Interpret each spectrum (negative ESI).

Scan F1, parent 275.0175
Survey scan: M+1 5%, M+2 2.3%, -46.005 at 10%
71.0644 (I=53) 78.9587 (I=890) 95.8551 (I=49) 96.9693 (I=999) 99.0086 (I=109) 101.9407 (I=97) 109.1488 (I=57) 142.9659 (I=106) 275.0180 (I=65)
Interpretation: Ion formula C6H12O10P-; adduct and structure open. Likely class: Organooxygen compounds. tR 127 s. Energy setting: 35.
Peak formulas, by exact mass: 275.0180 C6H12O10P- precursor | 99.0086 C4H3O3- loss of C2H9O7P | 96.9693 H2O4P- loss of C6H10O6 | 78.9587 O3P- loss of C6H12O7

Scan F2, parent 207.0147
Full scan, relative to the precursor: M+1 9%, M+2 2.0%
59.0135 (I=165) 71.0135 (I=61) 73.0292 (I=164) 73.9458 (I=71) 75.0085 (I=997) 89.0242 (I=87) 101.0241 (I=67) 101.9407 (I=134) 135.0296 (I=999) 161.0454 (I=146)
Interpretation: Likely formula C6H8O8 ([M-H]-, ion C6H7O8-). tR 178 s. Energy setting: 35.
Peak formulas, by exact mass: 135.0296 C4H7O5- loss of C2O3 | 101.0241 C4H5O3- loss of C2H2O5 | 89.0242 C3H5O3- loss of C3H2O5 | 75.0085 C2H3O3- loss of C4H4O5 | 73.0292 C3H5O2- loss of C3H2O6 | 71.0135 C3H3O2- loss of C3H4O6 | 59.0135 C2H3O2- loss of C4H4O6
Candidates for C6H8O8 [M-H]-, with the chance of each: 3,4-dihydroxy-2-oxalooxybutanoic acid, O=C(O)C(=O)OC(C(=O)O)C(O)CO, p=0.37 | 2,3-dihydroxy-4-oxalooxybutanoic acid, O=C(O)C(=O)OCC(O)C(O)C(=O)O (in silico), p=0.07 | 2,4-dihydroxy-3-oxalooxybutanoic acid, O=C(O)C(=O)OC(CO)C(O)C(=O)O (in silico), p=0.03 | none of these, p=0.53

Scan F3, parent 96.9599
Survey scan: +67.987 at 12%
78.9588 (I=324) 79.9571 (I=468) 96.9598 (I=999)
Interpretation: Ion formula HO4S-; adduct and structure open. Possibly formed in the source. tR 186 s. Energy setting: 35.

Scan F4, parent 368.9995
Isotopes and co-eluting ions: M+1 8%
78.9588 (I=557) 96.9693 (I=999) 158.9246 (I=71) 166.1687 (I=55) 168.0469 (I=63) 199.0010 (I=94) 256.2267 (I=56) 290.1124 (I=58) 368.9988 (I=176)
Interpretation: Likely formula C7H16O13P2 ([M-H]-, ion C7H15O13P2-). Likely class: Organooxygen compounds. tR 192 s. Energy setting: 35.
Peak formulas, by exact mass: 368.9988 C7H15O13P2- precursor | 199.0010 C4H8O7P- loss of C3H7O6P | 96.9693 H2O4P- | 78.9588 O3P-
Candidates for C7H16O13P2 [M-H]-, with the chance of each: sedoheptulose 1,7-bisphosphate, O=C(COP(=O)(O)O)C(O)C(O)C(O)C(O)COP(=O)(O)O, p=0.15 | O=P(O)(O)OCC1OC(O)(COP(=O)(O)O)C(O)C(O)C1O (in silico), p=0.09 | O=C(CO)C(O)C(O)C(O)C(O)COP(=O)(O)OP(=O)(O)O, p=0.06 | glycero-manno-heptose 1,7-bisphosphate, O=P(O)(O)OCC(O)C1OC(OP(=O)(O)O)C(O)C(O)C1O, p=0.04 | none of these, p=0.66

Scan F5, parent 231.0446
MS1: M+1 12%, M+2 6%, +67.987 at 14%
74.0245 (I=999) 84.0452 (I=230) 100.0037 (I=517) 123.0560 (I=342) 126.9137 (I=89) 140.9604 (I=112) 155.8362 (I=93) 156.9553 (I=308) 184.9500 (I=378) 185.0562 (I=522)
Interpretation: Likely formula C8H12N2O4S ([M-H]-, ion C8H11N2O4S-). Likely class: Carboxylic acids and derivatives. tR 252 s. Energy setting: 35.
Peak formulas, by exact mass: 185.0562 C7H9N2O4- loss of CH2S | 123.0560 C6H7N2O- loss of C2H4O3S | 100.0037 C3H2NO3- loss of C5H9NOS | 84.0452 C4H6NO- loss of C4H5NO3S | 74.0245 C2H4NO2- loss of C6H7NO2S
Candidates for C8H12N2O4S [M-H]-, with the chance of each: 2-[(3-acetyl-1,3-thiazolidine-4-carbonyl)amino]acetic acid, CC(=O)N1CSCC1C(=O)NCC(=O)O, p=0.47 | O=C(O)CNC(=O)CC(=O)C1CSCN1 (in silico), p=0.05 | none of these, p=0.48

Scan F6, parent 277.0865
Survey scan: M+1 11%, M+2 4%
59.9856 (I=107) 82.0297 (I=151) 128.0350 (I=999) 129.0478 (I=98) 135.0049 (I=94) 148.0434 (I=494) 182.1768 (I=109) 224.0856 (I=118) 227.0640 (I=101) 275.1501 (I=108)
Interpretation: Ion formula C10H17N2O5S-; adduct and structure open. Likely class: Carboxylic acids and derivatives. tR 261 s. Energy setting: 35.
Peak formulas, by exact mass: 148.0434 C5H10NO2S- loss of C5H7NO3 | 135.0049 C2H3N2O5- loss of C8H14S | 128.0350 C5H6NO3- loss of C5H11NO2S | 82.0297 C4H4NO- loss of C6H13NO4S

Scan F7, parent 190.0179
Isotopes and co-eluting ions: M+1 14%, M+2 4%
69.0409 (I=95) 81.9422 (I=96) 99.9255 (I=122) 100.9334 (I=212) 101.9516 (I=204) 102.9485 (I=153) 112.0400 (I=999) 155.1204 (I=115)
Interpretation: Likely formula C6H9NO4S ([M-H]-, ion C6H8NO4S-). Likely class: Carboxylic acids and derivatives. tR 267 s. Energy setting: 35.
Peak formulas, by exact mass: 112.0400 C5H6NO2- loss of CH2O2S
Candidates for C6H9NO4S [M-H]-, with the chance of each: 2-methyl-1,3-thiazolidine-2,4-dicarboxylic acid, CC1(C(=O)O)NC(C(=O)O)CS1, p=0.14 | 2-(2-oxopropanoylamino)-3-sulfanylpropanoic acid, CC(=O)C(=O)NC(CS)C(=O)O (in silico), p=0.04 | none of these, p=0.82

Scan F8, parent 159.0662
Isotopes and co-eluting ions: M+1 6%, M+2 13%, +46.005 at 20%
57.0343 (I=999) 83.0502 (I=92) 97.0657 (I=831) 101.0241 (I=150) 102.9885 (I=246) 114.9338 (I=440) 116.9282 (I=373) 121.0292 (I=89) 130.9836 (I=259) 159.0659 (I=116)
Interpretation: Ion formula C7H11O4-; adduct and structure open. tR 269 s. Energy setting: 35.
Peak formulas, by exact mass: 159.0659 C7H11O4- precursor | 101.0241 C4H5O3- loss of C3H6O | 97.0657 C6H9O- loss of CH2O3 | 83.0502 C5H7O- loss of C2H4O3 | 57.0343 C3H5O- loss of C4H6O3

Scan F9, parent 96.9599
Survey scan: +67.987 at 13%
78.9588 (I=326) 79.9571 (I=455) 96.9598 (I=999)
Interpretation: Ion formula HO4S-; adduct and structure open. Possibly formed in the source. tR 313 s. Energy setting: 35.

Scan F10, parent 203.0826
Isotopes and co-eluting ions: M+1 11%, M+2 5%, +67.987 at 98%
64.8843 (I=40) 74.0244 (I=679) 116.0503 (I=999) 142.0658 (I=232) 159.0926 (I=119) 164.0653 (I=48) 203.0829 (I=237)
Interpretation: Ion formula C11H11N2O2-; adduct and structure open. Likely class: Indoles and derivatives. tR 323 s. Energy setting: 35.
Peak formulas, by exact mass: 203.0829 C11H11N2O2- precursor | 159.0926 C10H11N2- loss of CO2 | 142.0658 C10H8N- loss of CH3NO2 | 116.0503 C8H6N- loss of C3H5NO2 | 74.0244 C2H4NO2- loss of C9H7N

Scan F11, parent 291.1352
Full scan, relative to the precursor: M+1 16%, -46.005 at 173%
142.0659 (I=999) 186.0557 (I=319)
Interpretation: Ion formula probably C15H19N2O4-. Another ion of the same compound would help confirm this. tR 329 s. Energy setting: 35.
Peak formulas, by exact mass: 186.0557 C11H8NO2- loss of C4H11NO2 | 142.0659 C10H8N- loss of C5H11NO4

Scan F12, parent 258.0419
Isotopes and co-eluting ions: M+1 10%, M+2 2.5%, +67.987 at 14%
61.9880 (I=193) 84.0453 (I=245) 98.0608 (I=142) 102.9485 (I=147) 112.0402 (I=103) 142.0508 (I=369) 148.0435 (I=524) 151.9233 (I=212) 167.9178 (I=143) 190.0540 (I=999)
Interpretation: Ion formula C8H13NNaO5S-; adduct and structure open. Likely class: Carboxylic acids and derivatives. Another ion of the same compound would help confirm this. tR 340 s. Energy setting: 35.
Peak formulas, by exact mass: 190.0540 C7H12NO3S- loss of CHNaO2 | 148.0435 C5H10NO2S- loss of C3H3NaO3 | 142.0508 C6H8NO3- loss of C2H5NaO2S | 112.0402 C5H6NO2- loss of C3H7NaO3S | 98.0608 C5H8NO- loss of C3H5NaO4S | 84.0453 C4H6NO- loss of C4H7NaO4S

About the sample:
Organism or sample type: Homo sapiens
Instrument: Thermo Fusion Tribrid Orbitrap
Sample: clinical group: ulcerative colitis; treatment: before FMT-AID; material: colon biopsy; factor: Pre-FMT; chromatography: Reversed phase; ACQUITY UPLC CSH C18 (100 x 1 mm, 1.7 um); sample source: Biopsy
Dataset: Assessment of the effects of Faecal microbiota transplantation with anti-inflammatory diet (FMT-AID) on mucosal metabolome in patients with ulcerative colitis.
